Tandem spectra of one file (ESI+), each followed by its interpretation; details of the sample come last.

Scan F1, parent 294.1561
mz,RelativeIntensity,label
70.0654,155,C4H8N+
72.0812,158,C4H10N+
81.0336,116,C5H5O+
84.0809,1000,C5H10N+
86.0967,153,C5H12N+
88.0393,145,C3H6NO2+
120.0811,179,C8H10N+ (loss of C5H10N4O3)
129.1024,191,C6H13N2O+ (loss of C7H7N3O2)
130.0860,124,C6H12NO2+ (loss of C7H8N4O)
133.0320,102,
206.1180,195,
230.1386,106,
258.1341,172,C13H16N5O+ (loss of 2 H2O)
276.1434,287,
-> Level 4: C13H19N5O3 | [M+H]+. Observed at 0.4 min.

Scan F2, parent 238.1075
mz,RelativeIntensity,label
58.0656,405,C3H8N+ (loss of C9H8O4)
72.0811,187,C4H10N+ (loss of C8H6O4)
84.0810,208,C5H10N+ (loss of C7H6O4)
101.0597,205,C5H9O2+ (loss of C7H7NO2)
101.1071,219,
123.0552,263,
138.0550,217,C7H8NO2+ (loss of C5H8O2)
150.0554,121,C8H8NO2+ (loss of C4H8O2)
175.1231,135,
176.0709,156,C10H10NO2+ (loss of C2H6O2)
192.0878,146,
192.1020,164,C11H14NO2+ (loss of CH2O2)
220.0971,1000,C12H14NO3+ (loss of H2O)
238.1071,910,precursor
-> Likely formula C12H15NO4 ([M+H]+, ion C12H16NO4+). Observed at 0.5 min.
Candidates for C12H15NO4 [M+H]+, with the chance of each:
- 4-(4-carboxybutylamino)benzoic acid, O=C(O)CCCCNc1ccc(C(=O)O)cc1: 0.15
- something else: 0.85

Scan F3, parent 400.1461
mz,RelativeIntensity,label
58.0657,19,
70.0655,146,C4H8N+
72.0812,33,
84.0809,94,C5H10N+
86.0966,34,
110.0711,27,
116.0701,29,
136.0618,1000,C5H6N5+
199.1477,23,
204.0381,29,
268.1041,108,C10H14N5O4+ (loss of C5H8O4)
400.1510,96,precursor
-> Likely formula C15H21N5O8 ([M+H]+, ion C15H22N5O8+). Class: Purine nucleosides. Observed at 0.5 min.
Candidates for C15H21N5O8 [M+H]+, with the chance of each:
- Nc1ncnc2c1ncn2C1OC(COC2OC(CO)C(O)C2O)C(O)C1O: 0.17
- Nc1ncnc2c1ncn2C1OC(CO)C(O)C1OC1OC(CO)C(O)C1O: 0.12
- OCC1OC(Nc2ncnc3c2ncn3C2OC(CO)C(O)C2O)C(O)C1O: 0.12
- Nc1ncnc2c1ncn2C1OC(CO)C(OC2OC(CO)C(O)C2O)C1O: 0.05
- N=c1c2ncn(C3OC(CO)C(O)C3O)c2ncn1C1OC(CO)C(O)C1O: 0.03
- something else: 0.51

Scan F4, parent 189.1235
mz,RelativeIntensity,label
70.0656,111,C4H8N+ (loss of C4H9NO3)
72.0814,298,C4H10N+ (loss of C4H7NO3)
84.0812,318,C5H10N+ (loss of C3H7NO3)
86.0604,161,C4H8NO+ (loss of C4H9NO2)
86.0966,1000,C5H12N+ (loss of C3H5NO3)
95.0605,106,
98.0605,103,
114.0375,133,
126.0915,123,C7H12NO+ (loss of CH5NO2)
129.1031,91,C6H13N2O+ (loss of C2H4O2)
132.1026,291,C6H14NO2+ (loss of C2H3NO)
143.1182,340,C7H15N2O+ (loss of CH2O2)
155.0820,116,
156.0900,102,
-> [M+H]+ of C8H16N2O3. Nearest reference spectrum Gly-Ile, CCC(C)C(NC(=O)CN)C(=O)O; the fit is partial, so an isomer is as likely. Observed at 0.6 min.

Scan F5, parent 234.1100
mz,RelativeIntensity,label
56.0500,99,C3H6N+ (loss of C8H11NaO3)
74.0604,1000,C3H8NO+ (loss of C8H9NaO2)
84.0807,228,C5H10N+ (loss of C6H7NaO3)
86.0966,321,C5H12N+ (loss of C6H5NaO3)
96.0444,82,C5H6NO+ (loss of C6H11NaO2)
132.0810,292,C9H10N+ (loss of C2H7NaO3)
132.1016,138,C6H14NO2+ (loss of C5H3NaO)
144.0811,99,C10H10N+ (loss of CH7NaO3)
150.0555,102,C8H8NO2+ (loss of C3H9NaO)
176.0712,95,
187.1436,99,
193.9297,95,
216.1223,96,
217.0971,354,
-> Composition C11H17NNaO3+; not identified further. Another ion of the same compound would help confirm this. Observed at 0.6 min.

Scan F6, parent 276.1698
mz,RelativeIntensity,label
70.0655,98,C4H8N+
84.0810,568,C5H10N+ (loss of C10H12N2O2)
91.0541,126,C7H7+ (loss of C8H15N3O2)
120.0807,293,C8H10N+ (loss of C7H12N2O2)
129.1020,137,C6H13N2O+ (loss of C9H9NO)
138.0553,372,C7H8NO2+ (loss of C8H14N2)
175.0865,393,C10H11N2O+ (loss of C5H11NO)
203.0820,99,C11H11N2O2+ (loss of C4H11N)
231.1515,126,
258.1217,131,
259.1189,131,
259.1444,1000,C15H19N2O2+ (loss of NH3)
260.1492,143,
276.1707,779,precursor
-> Composition C15H22N3O2+; not identified further. Class: Carboxylic acids and derivatives. Observed at 0.6 min.
Candidates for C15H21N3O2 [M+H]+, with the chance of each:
- 3-(4-aminobutyl)-6-benzylpiperazine-2,5-dione, NCCCCC1NC(=O)C(Cc2ccccc2)NC1=O: 0.41
- something else: 0.59

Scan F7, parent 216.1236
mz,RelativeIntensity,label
60.0449,73,C2H6NO+ (loss of C8H12O3)
70.0654,102,C4H8N+ (loss of C6H10O4)
72.0811,64,
84.0808,71,C5H10N+ (loss of C5H8O4)
86.0967,89,
96.0444,66,
121.0647,428,C8H9O+ (loss of C2H9NO3)
138.0914,595,C8H12NO+ (loss of C2H6O3)
152.1071,244,C9H14NO+ (loss of CH2O2 + H2O)
175.0867,76,
180.0997,55,
198.1126,1000,C10H16NO3+ (loss of H2O)
216.1229,103,precursor
-> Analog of swainsonine (OC1CN2CCCC(O)C2C1O); mass difference +42.0106, +C2H2O. Likely C10H17NO4, observed as [M+H]+. The scaffold is a hypothesis. Observed at 0.6 min.

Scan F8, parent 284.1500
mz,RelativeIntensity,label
70.0655,49,C4H8N+
84.0444,37,
105.0698,381,C8H9+ (loss of C6H13NO5)
134.0964,251,C9H12N+ (loss of C5H10O5)
220.1046,33,
234.7655,30,
242.2654,44,
248.1281,52,C14H18NO3+ (loss of 2 H2O)
266.1119,51,
266.1388,1000,C14H20NO4+ (loss of H2O)
267.0993,43,
267.1419,57,
284.1505,53,precursor
-> Likely formula C14H21NO5 ([M+H]+, ion C14H22NO5+). Observed at 0.6 min.
Candidates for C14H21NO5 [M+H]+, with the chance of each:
- 3,4,5,6-tetrahydroxy-2-(2-phenylethylamino)hexanal, O=CC(NCCc1ccccc1)C(O)C(O)C(O)CO: 0.14
- OCC1OC(O)(CNCCc2ccccc2)C(O)C1O (in silico): 0.05
- OC1COC(O)(CNCCc2ccccc2)C(O)C1O (in silico): 0.05
- OCC1(O)OC(CNCCc2ccccc2)C(O)C1O: 0.03
- something else: 0.73

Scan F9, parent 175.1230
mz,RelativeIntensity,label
60.0562,107,
66.9562,26,
70.0655,177,C4H8N+ (loss of C7H7N)
71.9995,25,
72.0810,22,C4H10N+ (loss of C7H5N)
92.9005,37,
94.0652,56,C6H8N+ (loss of C5H7N)
116.0709,65,
148.1121,285,C10H14N+ (loss of HCN)
158.0961,176,C11H12N+ (loss of NH3)
158.9476,29,
169.9013,31,
175.1228,1000,precursor
-> Composition C11H15N2+; not identified further. Observed at 0.7 min.

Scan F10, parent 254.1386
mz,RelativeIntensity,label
105.0699,704,C8H9+ (loss of C5H11NO4)
106.0731,23,
134.0965,110,C9H12N+ (loss of C4H8O4)
137.1539,19,
140.0343,24,
146.0969,22,
160.0753,34,
176.1077,36,
218.1166,38,
226.7915,20,
227.9734,23,
236.1280,1000,C13H18NO3+ (loss of H2O)
237.1293,33,
254.1387,136,precursor
-> Likely formula C13H19NO4 ([M+H]+, ion C13H20NO4+). Class: Benzene and substituted derivatives. Observed at 0.9 min.

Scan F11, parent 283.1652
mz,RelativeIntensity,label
54.9387,16,
55.0546,39,C4H7+
70.0653,15,C4H8N+
83.0605,128,C4H7N2+
84.0809,24,C5H10N+ (loss of C9H13NO4)
96.9679,16,
101.0601,67,C5H9O2+ (loss of C9H14N2O2)
112.0755,18,C6H10NO+ (loss of C8H13NO3)
183.1127,234,C9H15N2O2+ (loss of C5H8O2)
283.1651,1000,precursor
-> Ion formula probably C14H23N2O4+. Observed at 1.0 min.
Candidates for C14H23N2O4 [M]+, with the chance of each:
- Cc1n(CCCCC(=O)O)cc[n+]1CCCCC(=O)O (in silico): 0.16
- something else: 0.84

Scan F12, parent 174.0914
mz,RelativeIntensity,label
118.0646,28,C8H8N+ (loss of C3H4O)
118.9679,36,
132.0807,34,C9H10N+ (loss of C2H2O)
146.0601,212,C9H8NO+ (loss of C2H4)
151.9378,43,
174.0911,1000,precursor
-> Composition C11H12NO+; not identified further. Observed at 1.4 min.

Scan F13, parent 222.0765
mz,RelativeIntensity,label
55.0547,730,C4H7+ (loss of C7H5NO4)
58.0656,90,C3H8N+ (loss of C8H4O4)
59.0496,91,C3H7O+ (loss of C8H5NO3)
62.9830,57,
83.0493,280,C5H7O+ (loss of C6H5NO3)
101.0599,901,C5H9O2+ (loss of C6H3NO2)
119.0492,83,C8H7O+ (loss of C3H5NO3)
122.0238,922,C6H4NO2+ (loss of C5H8O2)
140.0344,327,C6H6NO3+ (loss of C5H6O)
163.0757,108,C10H11O2+ (loss of CHNO2)
203.1447,64,
204.0655,77,C11H10NO3+ (loss of H2O)
222.0764,1000,precursor
-> Formula only (level 4): C11H11NO4, [M+H]+. Observed at 2.3 min.

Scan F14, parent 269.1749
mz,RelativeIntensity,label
81.0700,230,C6H9+ (loss of C9H16O4)
93.0700,297,C7H9+ (loss of C8H16O4)
95.0858,269,C7H11+ (loss of C8H14O4)
107.0855,229,C8H11+ (loss of C7H14O4)
135.0808,374,C9H11O+ (loss of C6H14O3)
151.1115,248,C10H15O+ (loss of C5H10O3)
173.1326,237,C13H17+ (loss of C2H8O4)
179.1069,394,C11H15O2+ (loss of C4H10O2)
191.1435,307,C13H19O+ (loss of C2H6O3)
193.1224,233,C12H17O2+ (loss of C3H8O2)
215.1448,228,
233.1537,555,C15H21O2+ (loss of 2 H2O)
251.1636,283,C15H23O3+ (loss of H2O)
269.1741,1000,precursor
-> Likely formula C15H24O4 ([M+H]+, ion C15H25O4+). Observed at 2.3 min.
Candidates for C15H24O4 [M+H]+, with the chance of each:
- Deoxydihydro-artemisinin, CC1CCC2C(C)C(O)OC3OC4(C)CCC1C32O4: 0.10
- CC1CCC2C(C)COC3OC4(C)CCC1C32OO4: 0.03
- something else: 0.87

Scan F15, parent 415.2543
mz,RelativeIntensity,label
70.0657,18,
86.0965,21,
87.0442,44,C4H7O2+
89.0598,1000,C4H9O2+
90.0632,20,
107.0706,10,C4H11O3+
130.0861,14,
133.0860,535,C6H13O3+
133.8239,10,
134.0887,11,
166.9679,13,
177.1125,116,C8H17O4+
-> C18H38O10, [M+H]+: Nonaethylene glycol or an isomer (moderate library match). OCCOCCOCCOCCOCCOCCOCCOCCOCCO. Observed at 2.6 min.

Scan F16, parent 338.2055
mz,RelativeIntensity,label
112.0371,41,C3H7NNaO2+
136.0762,29,C8H10NO+
138.1234,27,
154.0845,133,C6H13NNaO2+ (loss of C9H16N2O2)
164.0696,47,C9H10NO2+ (loss of C6H19N2NaO2)
204.1351,29,
225.1208,454,C9H18N2NaO3+ (loss of C6H11NO)
304.3526,28,
322.9033,28,
338.2045,1000,precursor
-> Likely formula C15H29N3O4 ([M+Na]+, ion C15H29N3NaO4+). Observed at 2.6 min.

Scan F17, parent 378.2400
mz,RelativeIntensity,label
72.0811,367,C4H10N+
84.0807,45,C5H10N+
86.0965,1000,C5H12N+
87.0999,53,
111.9924,46,
120.0801,55,C8H10N+
166.0866,53,C9H12NO2+
185.1653,521,C10H21N2O+ (loss of C10H11NO3)
213.1601,118,C11H21N2O2+ (loss of C9H11NO2)
-> Likely formula C20H31N3O4 ([M+H]+, ion C20H32N3O4+). Class: Polypeptides. Observed at 3.1 min.
Candidates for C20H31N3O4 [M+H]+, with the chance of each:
- Ile-Val-Phe, CCC(C)C(N)C(=O)NC(C(=O)NC(Cc1ccccc1)C(=O)O)C(C)C: 0.44
- Leu-Val-Phe, CC(C)CC(N)C(=O)NC(C(=O)NC(Cc1ccccc1)C(=O)O)C(C)C: 0.04
- Val-Ile-Phe, CCC(C)C(NC(=O)C(N)C(C)C)C(=O)NC(Cc1ccccc1)C(=O)O: 0.03
- something else: 0.49

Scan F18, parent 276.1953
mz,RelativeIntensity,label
55.0547,28,C4H7+
83.9631,30,
101.0598,54,C5H9O2+ (loss of C12H17N)
176.1434,406,C12H18N+ (loss of C5H8O2)
216.8065,31,
276.1954,1000,precursor
-> Composition C17H26NO2+; not identified further. Observed at 3.6 min.

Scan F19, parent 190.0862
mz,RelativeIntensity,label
55.0182,190,C3H3O+ (loss of C8H9NO)
130.0650,1000,C9H8N+ (loss of C2H4O2)
149.0235,96,
167.9768,59,
172.0759,341,C11H10NO+ (loss of H2O)
190.0862,244,precursor
-> Likely formula C11H11NO2 ([M+H]+, ion C11H12NO2+). Class: Indoles and derivatives. Observed at 3.7 min.
Candidates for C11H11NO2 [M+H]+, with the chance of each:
- Indole-3-propionic acid, O=C(O)CCc1c[nH]c2ccccc12: 0.44
- something else: 0.56

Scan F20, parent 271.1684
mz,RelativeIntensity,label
95.0856,113,C7H11+ (loss of C11H12O2)
143.0856,847,C11H11+ (loss of C7H12O2)
145.1013,149,C11H13+ (loss of C7H10O2)
157.1013,106,C12H13+ (loss of C6H10O2)
169.1010,106,C13H13+ (loss of C5H10O2)
170.1090,275,C13H14+•
171.1167,172,C13H15+ (loss of C5H8O2)
193.1012,190,C15H13+ (loss of C3H10O2)
209.1326,139,C16H17+ (loss of C2H6O2)
211.1482,55,C16H19+ (loss of C2H4O2)
235.1481,1000,C18H19+ (loss of 2 H2O)
236.1527,61,
253.1586,391,C18H21O+ (loss of H2O)
271.1655,258,
-> Composition C18H23O2+; not identified further. Observed at 4.6 min.

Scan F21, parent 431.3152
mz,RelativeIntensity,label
81.0702,114,
95.0855,181,C7H11+
107.0855,132,C8H11+
119.0853,127,C9H11+
145.1012,201,C11H13+
147.1165,148,C11H15+
159.1168,227,C12H15+
161.1322,105,C12H17+
173.1324,112,C13H17+
199.1474,136,C15H19+
213.1637,147,C16H21+
413.3050,1000,C27H41O3+ (loss of H2O)
414.3098,129,
431.3162,127,precursor
-> C27H46O6, [M+H-2H2O]+, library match (level 2). SMILES CC(CCCC(CO)C(=O)O)C1CCC2C3C(O)CC4CC(O)CCC4(C)C3CC(O)C12C No standard was run, so an isomer is possible. Observed at 5.0 min.

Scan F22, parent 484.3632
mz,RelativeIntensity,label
84.9747,46,
95.0855,52,C7H11+
145.1014,60,C11H13+
159.1168,81,C12H15+
367.3656,60,
371.0088,53,
384.0995,61,
413.3040,1000,C27H41O3+ (loss of H9NO3)
414.3070,118,
431.3165,117,C27H43O4+ (loss of 2 H2O + NH3)
-> CC(CCCC(CO)C(=O)O)C1CCC2C3C(O)CC4CC(O)CCC4(C)C3CC(O)C12C or a close isomer (C27H46O6, [M+NH4]+). Class: Steroids and steroid derivatives. Observed at 5.0 min.
Candidates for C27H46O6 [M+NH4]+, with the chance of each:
- CC(CCC(O)C(C)C(=O)O)C1CCC2C3C(O)CC4CC(O)CCC4(C)C3CC(O)C12C: 0.24
- CC(CCCC(CO)C(=O)O)C1CCC2C3C(O)CC4CC(O)CCC4(C)C3CC(O)C12C: 0.13
- CC(CC(O)CC(C)C1CCC2C3C(O)CC4CC(O)CCC4(C)C3CC(O)C12C)C(=O)O: 0.04
- CC(CCCC(C)C1CCC2C3C(O)CC4CC(O)C(O)CC4(C)C3CC(O)C12C)C(=O)O: 0.03
- something else: 0.56

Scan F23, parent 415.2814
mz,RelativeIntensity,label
81.0701,31,C6H9+
119.0858,153,C9H11+
136.1773,20,
145.0997,21,
149.8744,18,
161.1315,22,C12H17+
173.1331,19,C13H17+
187.1471,23,C14H19+
243.8285,19,
289.2180,19,
326.7451,18,
375.2480,26,
397.2705,75,C24H38NaO3+ (loss of H2O)
415.2809,1000,precursor
-> Composition C24H40NaO4+; not identified further. Observed at 5.3 min.
Candidates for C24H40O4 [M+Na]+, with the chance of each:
- ChenoDeoxyCholic acid, CC(CCC(=O)O)C1CCC2C3C(O)CC4CC(O)CCC4(C)C3CCC12C: 0.23
- Hyodeoxycholic acid, CC(CCC(=O)O)C1CCC2C3CC(O)C4CC(O)CCC4(C)C3CCC12C: 0.07
- something else: 0.70

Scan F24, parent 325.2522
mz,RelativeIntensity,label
91.9096,84,
145.1014,283,C11H13+ (loss of C12H20O)
147.1168,801,C11H15+ (loss of C12H18O)
170.9662,76,
301.2492,71,
307.2414,106,C23H31+ (loss of H2O)
325.2517,1000,precursor
-> Ion formula probably C23H33O+. Observed at 5.5 min.

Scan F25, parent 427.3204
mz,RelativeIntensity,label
95.0855,30,C7H11+
105.0697,31,C8H9+
107.0852,66,C8H11+
119.0854,91,C9H11+
121.1007,66,C9H13+
149.1324,30,C11H17+
161.1326,33,C12H17+
173.1320,33,C13H17+
189.1635,76,C14H21+
201.1634,101,C15H21+
203.1436,112,C14H19O+
217.1579,74,C15H21O+
219.1739,102,C15H23O+
427.3197,1000,precursor
-> Composition C28H43O3+; not identified further. Observed at 6.5 min.

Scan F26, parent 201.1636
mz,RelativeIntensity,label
57.0704,68,C4H9+ (loss of C11H12)
118.0722,63,
118.1461,62,
119.9575,114,
145.1015,127,C11H13+ (loss of C4H8)
159.1171,339,C12H15+ (loss of C3H6)
168.8051,56,
201.1635,1000,precursor
-> Composition C15H21+; not identified further. Observed at 7.3 min.

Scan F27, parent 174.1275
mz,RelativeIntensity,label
118.0652,43,C8H8N+ (loss of C4H8)
118.9670,51,
132.0807,256,C9H10N+ (loss of C3H6)
151.9394,140,
160.1841,31,
174.1272,1000,precursor
-> Likely formula C12H15N ([M+H]+, ion C12H16N+). Observed at 9.3 min.

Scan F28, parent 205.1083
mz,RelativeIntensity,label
72.9374,39,
113.9636,715,
122.0712,47,C6H8N3+ (loss of C4H5NO)
123.0555,191,C6H7N2O+ (loss of C4H6N2)
131.9743,258,
146.0714,33,
159.0926,32,
160.0873,43,C9H10N3+ (loss of CH3NO)
162.1027,95,C9H12N3+ (loss of HNCO)
163.0978,1000,C8H11N4+ (loss of C2H2O)
164.0815,219,C8H10N3O+ (loss of C2H3N)
177.1137,97,
188.0809,173,C10H10N3O+ (loss of NH3)
205.1093,989,precursor
-> Composition C10H13N4O+; not identified further. Another ion of the same compound would help confirm this. Observed at 11.7 min.

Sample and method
Organism or sample type: Rattus norvegicus
MS platform: Q Exactive
Preparation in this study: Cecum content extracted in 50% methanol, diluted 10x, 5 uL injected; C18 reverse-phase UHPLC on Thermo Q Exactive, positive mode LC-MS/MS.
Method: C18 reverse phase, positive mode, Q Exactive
Extract: 50% MeOH
Setting: site MI
Material: cecum
Data set: CMI - SEED - Cecum Metabolomics
